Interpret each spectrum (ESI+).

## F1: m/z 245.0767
53.0025	8
53.0390	5
54.0342	26
55.0181	11	C3H3O+
56.9651	30
65.0385	6
68.0495	27
68.9652	5
84.0444	8	C4H6NO+
92.0495	10	C6H6N+
96.0445	10	C5H6NO+
100.0393	73	C4H6NO2+
110.0604	8	C6H8NO+
112.0505	56
114.0548	7
120.0442	12	C7H6NO+
121.0299	5
125.0344	75	C5H5N2O2+
154.8788	5
155.0452	55	C6H7N2O3+ (loss of C3H6O3)
163.0500	9	C8H7N2O2+ (loss of CH6O4)
166.0502	8	C8H8NO3+ (loss of CH5NO3)
179.0451	25	C8H7N2O3+ (loss of CH6O3)
191.0452	49	C9H7N2O3+ (loss of 3 H2O)
192.0513	7
209.0554	100	C9H9N2O4+ (loss of 2 H2O)
210.0586	8
245.0749	6	C9H13N2O6+ (precursor)
ID: C9H12N2O6, [M+H]+: Pseudouridine or an isomer (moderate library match). OCC1OC(c2cnc(O)nc2O)C(O)C1O. Belongs to Nucleosides, nucleotides, and analogues > Nucleoside and nucleotide analogues. Observed at 99 s.

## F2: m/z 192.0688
56.9651	32
58.9953	8	C2H3S+
71.0492	20	C4H7O+
76.0216	8	C2H6NS+
84.9596	3
98.0964	4
103.0212	100	C4H7OS+ (loss of C3H7NO2)
104.0244	5
122.0270	24	C3H8NO2S+ (loss of C4H6O)
174.1486	4
175.0423	4
187.0030	6
ID: Ion C7H14NO3S+, likely [M+H]+ of C7H13NO3S; structure open. Likely class: Carboxylic acids and derivatives. (p = 0.93). Observed at 105 s.
Structure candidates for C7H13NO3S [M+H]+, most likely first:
  CC(=O)CCSCC(N)C(=O)O (in silico), p=20%
  NC(CSCC=CCO)C(=O)O (in silico), p=3%
  other, p=77%

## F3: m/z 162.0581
53.0024	3
55.0182	6	C3H3O+
55.9346	3
56.9651	15
57.0701	6	C4H9+
57.9875	15
58.0654	87	C3H8N+
58.9953	100	C2H3S+
63.9425	34
65.0387	4
72.9372	3
73.0107	18	C3H5S+ (loss of C3H7NO2)
76.0213	4
86.9898	7	C3H3OS+ (loss of C3H9NO)
105.0002	4	C3H5O2S+ (loss of C3H7N)
116.0529	5	C5H10NS+ (loss of CH2O2)
116.9662	36
139.9823	27
145.0314	31	C6H9O2S+ (loss of NH3)
162.0584	8	C6H12NO2S+ (precursor)
ID: Ion C6H12NO2S+, likely [M+H]+ of C6H11NO2S; structure open. Likely class: Carboxylic acids and derivatives. (p = 0.99). Observed at 133 s.
Structure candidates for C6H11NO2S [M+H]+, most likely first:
  CC1(C)NC(C(=O)O)CS1, p=30%
  2-ethyl-1,3-thiazolidine-4-carboxylic acid, CCC1NC(C(=O)O)CS1, p=30%
  other, p=40%

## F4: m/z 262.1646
56.9651	8
57.0336	6	C3H5O+
58.0656	6	C3H8N+
59.0495	23	C3H7O+
85.0283	100	C4H5O2+
96.9340	5
129.9195	6
155.8026	6
262.1645	61	C12H24NO5+ (precursor)
ID: Composition C12H24NO5+; not identified further. (p = 0.93). Observed at 149 s.

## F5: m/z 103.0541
50.0155	26	C4H2+•
51.0233	71	C4H3+ (loss of C4H4)
52.0267	2
53.0026	8
53.0389	25	C4H5+ (loss of C4H2)
56.9651	34
58.0654	10
60.0449	2
61.0075	1
65.0023	7
70.9743	1
71.9516	3
77.0384	12	C6H5+ (loss of C2H2)
81.0333	2
84.9597	6
85.0284	2
95.0491	45
96.0524	2
97.0078	28
103.0543	100	C8H7+ (precursor)
ID: Composition C8H7+; not identified further. (p = 0.98). Observed at 187 s.

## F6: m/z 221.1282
50.0154	6	C4H2+•
51.0233	14	C4H3+
53.0025	5	C3HO+
53.0389	22	C4H5+
56.0498	5	C3H6N+
56.9650	5
63.0231	4	C5H3+
68.0268	2
69.9769	2
80.0496	13	C5H6N+
84.0806	29	C5H10N+
90.9767	16
93.9087	2
95.0494	4	C6H7O+
100.9654	2
108.0443	43	C6H6NO+
130.0645	8	C9H8N+ (loss of C3H9NO2)
132.0448	5	C8H6NO+ (loss of C4H11NO)
136.0393	45	C7H6NO2+ (loss of C5H11N)
175.0867	15	C10H11N2O+ (loss of C2H6O)
221.1284	100	C12H17N2O2+ (precursor)
ID: Ion C12H17N2O2+, likely [M+H]+ of C12H16N2O2; structure open. (p = 0.96). Observed at 210 s.
Structure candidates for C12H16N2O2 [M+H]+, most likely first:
  4-(piperidin-1-ylamino)benzoic acid, O=C(O)c1ccc(NN2CCCCC2)cc1, p=6%
  1-[(2-nitrophenyl)methyl]piperidine, O=[N+]([O-])c1ccccc1CN1CCCCC1, p=5%
  other, p=89%

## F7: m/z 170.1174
50.0155	3
51.0234	3
53.0025	9
53.0390	4	C4H5+
55.0181	14	C3H3O+
55.0546	100	C4H7+
55.9346	3
57.0702	13
67.0544	15	C5H7+
69.0337	3	C4H5O+
69.0700	9	C5H9+
72.0444	25	C3H6NO+ (loss of C6H10O)
79.0543	17	C6H7+ (loss of C3H9NO2)
81.0699	10	C6H9+ (loss of C3H7NO2)
83.0855	21	C6H11+ (loss of C3H5NO2)
89.0710	11
91.0541	3	C7H7+ (loss of C2H9NO2)
93.0698	7	C7H9+ (loss of C2H7NO2)
95.0490	7
97.1011	28	C7H13+ (loss of C2H3NO2)
100.1120	7	C6H14N+ (loss of C3H2O2)
107.0854	22	C8H11+ (loss of CH5NO2)
109.1015	3
124.1121	11	C8H14N+ (loss of CH2O2)
125.0960	24	C8H13O+ (loss of CH3NO)
135.0803	13	C9H11O+ (loss of H2O + NH3)
142.1227	10
170.1174	24	C9H16NO2+ (precursor)
ID: Level 3: related to the [M+H-H2O]+ ion of Azelaic acid, O=C(O)CCCCCCCC(=O)O, with +HN -O (-0.9840 Da). (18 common, 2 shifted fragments) Ion formula C9H16NO2+. Probably O replaced by NH (such as acid to amide); the site is not known. The scaffold is a hypothesis. Observed at 347 s.

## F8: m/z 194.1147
50.0154	14	C4H2+•
51.0233	20	C4H3+
52.9212	11
53.0026	17	C3HO+
53.0391	11	C4H5+
55.0546	13	C4H7+
56.9651	11
58.0653	15	C3H8N+
66.9388	13
67.0509	10
67.0544	62	C5H7+
70.0653	57	C4H8N+
79.0541	13	C6H7+
81.0700	19	C6H9+
84.0808	24	C5H10N+
91.0542	14	C7H7+
93.0700	18	C7H9+
95.0857	19	C7H11+ (loss of C2H6NNaO2)
106.8670	14
107.0490	57	C7H7O+ (loss of C2H10NNaO)
109.8801	15
135.0438	24
194.1173	100	C9H17NNaO2+ (precursor)
ID: Composition C9H17NNaO2+; not identified further. Another ion of the same compound would help confirm this. (p = 0.93). Observed at 360 s.

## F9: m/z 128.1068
53.0025	5	C3HO+ (loss of C4H13N)
55.0545	9	C4H7+ (loss of C3H7NO)
55.9347	11
56.9650	8
69.0699	9	C5H9+ (loss of C2H5NO)
83.0855	2	C6H11+ (loss of CH3NO)
86.0964	36	C5H12N+ (loss of C2H2O)
93.0365	2
94.0357	2
95.0333	5
128.1069	100	C7H14NO+ (precursor)
ID: Ion C7H14NO+, likely [M+H]+ of C7H13NO; structure open. (p = 0.97). Observed at 363 s.
Structure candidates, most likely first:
  1-acetylpiperidine, CC(=O)N1CCCCC1 as [M+H]+, p=29%
  3-Amino-5-methylhexanoic acid, CC(C)CC(N)CC(=O)O as [M+H-H2O]+, p=10%
  other, p=61%

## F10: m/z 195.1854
51.0233	7	C4H3+
53.0025	23
53.0388	7	C4H5+
55.0182	17
55.0545	100	C4H7+
56.0498	19	C3H6N+
56.9652	5
57.0701	9	C4H9+
67.0543	84	C5H7+
69.0700	51	C5H9+
70.0650	10	C4H8N+
79.0541	26	C6H7+
81.0698	78	C6H9+
83.0853	5	C6H11+
84.0444	51
84.0807	8	C5H10N+
91.0541	9	C7H7+
93.0699	23	C7H9+
95.0491	5
95.0854	67	C7H11+
97.0645	6
111.0240	5
113.1072	19	C6H13N2+ (loss of C6H10)
148.9780	4
195.1849	33	C12H23N2+ (precursor)
ID: Composition C12H23N2+; not identified further. Likely class: Organonitrogen compounds. (p = 0.99). Observed at 387 s.

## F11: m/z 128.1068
53.0026	5	C3HO+ (loss of C4H13N)
55.0545	100	C4H7+ (loss of C3H7NO)
55.9347	48
56.9650	23
58.9609	5
69.0702	6	C5H9+ (loss of C2H5NO)
83.0857	44	C6H11+ (loss of CH3NO)
86.9557	6
93.0365	24
94.0359	19
94.0409	5
95.0334	23
128.1067	24	C7H14NO+ (precursor)
ID: Composition C7H14NO+; not identified further. (p = 0.98). Observed at 396 s.

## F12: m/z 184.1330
50.0153	6
53.0024	18	C3HO+
55.0181	8	C3H3O+
55.0545	100	C4H7+
55.9347	35
56.9651	53
57.0701	35	C4H9+
67.0543	10	C5H7+
69.0701	58	C5H9+
72.9370	12
79.0542	11	C6H7+
81.0698	10	C6H9+
83.0853	11	C6H11+
84.9595	18
86.0600	7	C4H8NO+ (loss of C6H10O)
91.0573	6
93.0368	6
93.0698	10	C7H9+ (loss of C3H9NO2)
97.0646	6	C6H9O+ (loss of C4H9NO)
101.9501	7
121.1010	11	C9H13+ (loss of CH5NO2)
130.0210	9
131.9742	7
137.9711	9
138.1277	7	C9H16N+ (loss of CH2O2)
139.1120	6	C9H15O+ (loss of CH3NO)
168.9830	6
184.1334	25	C10H18NO2+ (precursor)
ID: Composition C10H18NO2+; not identified further. (p = 0.98). Observed at 398 s.

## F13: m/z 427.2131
65.0386	2
68.0495	14	C4H6N+
69.0335	20	C4H5O+
70.0651	2
82.0651	6	C5H8N+
110.0601	5
207.1127	100	C11H15N2O2+ (*CCc1c(C)nc2n(c1=O)CCCC2O)
208.1157	8
427.2135	55	C23H28FN4O3+ (precursor)
ID: [M+H]+, C23H27FN4O3, C1CC(c2noc3cc(F)ccc23)CCN1CCc1c(C)nc2n(c1=O)CCCC2O, Paliperidone [level 2]. Compound class: Organoheterocyclic compounds / Pyridopyrimidines. Observed at 414 s.

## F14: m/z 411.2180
55.0545	19	C4H7+
65.0386	3	C5H5+
68.0494	12	C4H6N+
69.0335	12	C4H5O+
82.0651	10	C5H8N+
191.1177	100	C11H15N2O+
192.1218	10
411.2180	52	C23H28FN4O2+ (precursor)
ID: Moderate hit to Risperidone, Cc1nc2n(c(=O)c1CCN1CCC(c3noc4cc(F)ccc34)CC1)CCCC2; C23H27FN4O2 as [M+H]+. The formula is firmer than the structure. Class: Organoheterocyclic compounds > Pyridopyrimidines. Observed at 420 s.

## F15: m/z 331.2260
53.0388	29	C4H5+
56.9650	24
65.0388	27	C5H5+
79.0543	19	C6H7+
81.0701	36	C6H9+
91.0543	100	C7H7+
95.0488	32	C6H7O+
105.0700	24	C8H9+
115.0543	85	C9H7+
117.9353	19
135.1170	25	C10H15+
141.0687	21
143.0854	22	C11H11+
147.1159	26	C11H15+
295.2057	27	C21H27O+ (loss of 2 H2O)
313.2153	75	C21H29O2+ (loss of H2O)
ID: Composition C21H31O3+; not identified further. (p = 1.00). Observed at 427 s.

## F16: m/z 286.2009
55.0546	7	C4H7+
57.0338	3
60.0810	11	C3H10N+
85.0284	100	C4H5O2+
286.2011	41	C15H28NO4+ (precursor)
ID: Composition C15H28NO4+; not identified further. Likely class: Fatty Acyls. (p = 1.00). Observed at 448 s.

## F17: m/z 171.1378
53.0026	7	C3HO+
53.0388	5	C4H5+
55.0545	100	C4H7+
55.9347	31
57.0702	10	C4H9+
67.0542	5	C5H7+
69.0700	97	C5H9+
71.9295	6
72.0444	76
83.0855	46	C6H11+ (loss of C4H8O2)
89.0708	40
97.0073	9
ID: Ion C10H19O2+, likely [M+H]+ of C10H18O2; structure open. (p = 0.92). Observed at 460 s.
Structure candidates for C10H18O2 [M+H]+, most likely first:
  non-8-enyl formate, C=CCCCCCCCOC=O, p=6%
  2,6-dimethylhept-5-enyl formate, CC(C)=CCCC(C)COC=O, p=6%
  other, p=88%

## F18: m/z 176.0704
50.0155	18	C4H2+•
51.0234	29	C4H3+
53.0026	5	C3HO+
53.0389	4	C4H5+
55.9347	30
56.9651	64
57.0702	37
63.0125	4
73.9914	4
83.0082	4
91.9236	5
95.0490	7	C6H7O+ (loss of C4H3NO)
97.0074	15
97.9523	4
101.1010	5
103.0541	21	C8H7+ (loss of C2H3NO2)
130.0653	100	C9H8N+ (loss of CH2O2)
131.0684	7
164.9471	5
176.0706	20	C10H10NO2+ (precursor)
ID: Ion C10H10NO2+, likely [M+H]+ of C10H9NO2; structure open. (p = 0.98). Observed at 477 s.
Structure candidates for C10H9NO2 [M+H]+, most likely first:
  Indole-3-acetic acid, O=C(O)Cc1c[nH]c2ccccc12, p=39%
  other, p=61%

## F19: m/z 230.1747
50.0049	3
55.0546	28	C4H7+
56.9651	7
57.0702	6	C4H9+
67.0542	7	C5H7+
69.0698	34	C5H9+
70.0730	4
79.0543	7	C6H7+
80.9574	4
81.0697	7	C6H9+
83.0855	26	C6H11+
93.0700	8	C7H9+
95.0487	5	C6H7O+
95.0855	6	C7H11+
107.0857	5	C8H11+
149.1327	6	C11H17+ (loss of CH7NO3)
166.1591	7	C11H20N+ (loss of CH2O2 + H2O)
212.1644	100	C12H22NO2+ (loss of H2O)
213.1674	8
214.0894	6
ID: Ion C12H24NO3+, likely [M+H]+ of C12H23NO3; structure open. (p = 0.94). Observed at 490 s.

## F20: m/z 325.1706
57.0138	11
58.0654	15
63.0231	12
64.9783	2
83.0290	22	C5H4F+
89.0385	5	C7H5+
92.0976	2
109.0448	100	C7H6F+
110.0478	3
116.0495	13	C8H6N+
145.0770	2
222.1307	3
234.0717	6
262.1028	6	C18H13FN+ (loss of C2H9NO)
304.9317	3
325.1702	74	C20H22FN2O+ (precursor)
ID: C20H21FN2O, [M+H]+: Citalopram or an isomer (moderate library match). CN(C)CCCC1(c2ccc(F)cc2)OCc2cc(C#N)ccc21. Compound class: Benzenoids > Benzene and substituted derivatives. Observed at 496 s.

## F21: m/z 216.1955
50.0155	59	C4H2+•
51.0190	15
51.0233	76	C4H3+
52.0267	24
53.0025	3
53.0389	59	C4H5+
54.0422	20
55.0546	3
57.0702	15	C4H9+
58.0735	5
72.0809	4
77.0385	9	C6H5+
78.0420	3
81.0334	4
95.0491	100	C6H7O+
96.0524	50
105.0448	18
106.0480	9
141.0004	20
142.0040	30
142.9961	40
158.0270	16
159.0305	27
160.0224	32
ID: Composition C12H26NO2+; not identified further. Another ion of the same compound would help confirm this. (p = 0.97). Observed at 506 s.

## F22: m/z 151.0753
50.0155	10	C4H2+•
51.0236	6	C4H3+
53.0025	8	C3HO+ (loss of C6H10O)
56.9650	7
65.0388	42	C5H5+ (loss of C4H6O2)
67.9348	8
90.0344	7
91.0542	71	C7H7+ (loss of C2H4O2)
95.0490	9	C6H7O+ (loss of C3H4O)
105.0030	9
105.0702	13	C8H9+ (loss of CH2O2)
107.0855	100	C8H11+ (loss of CO2)
108.0891	9
128.0196	9
ID: Composition C9H11O2+; not identified further. (p = 1.00). Observed at 538 s.

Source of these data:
Species: Homo sapiens
MS platform: Q Exactive
Sample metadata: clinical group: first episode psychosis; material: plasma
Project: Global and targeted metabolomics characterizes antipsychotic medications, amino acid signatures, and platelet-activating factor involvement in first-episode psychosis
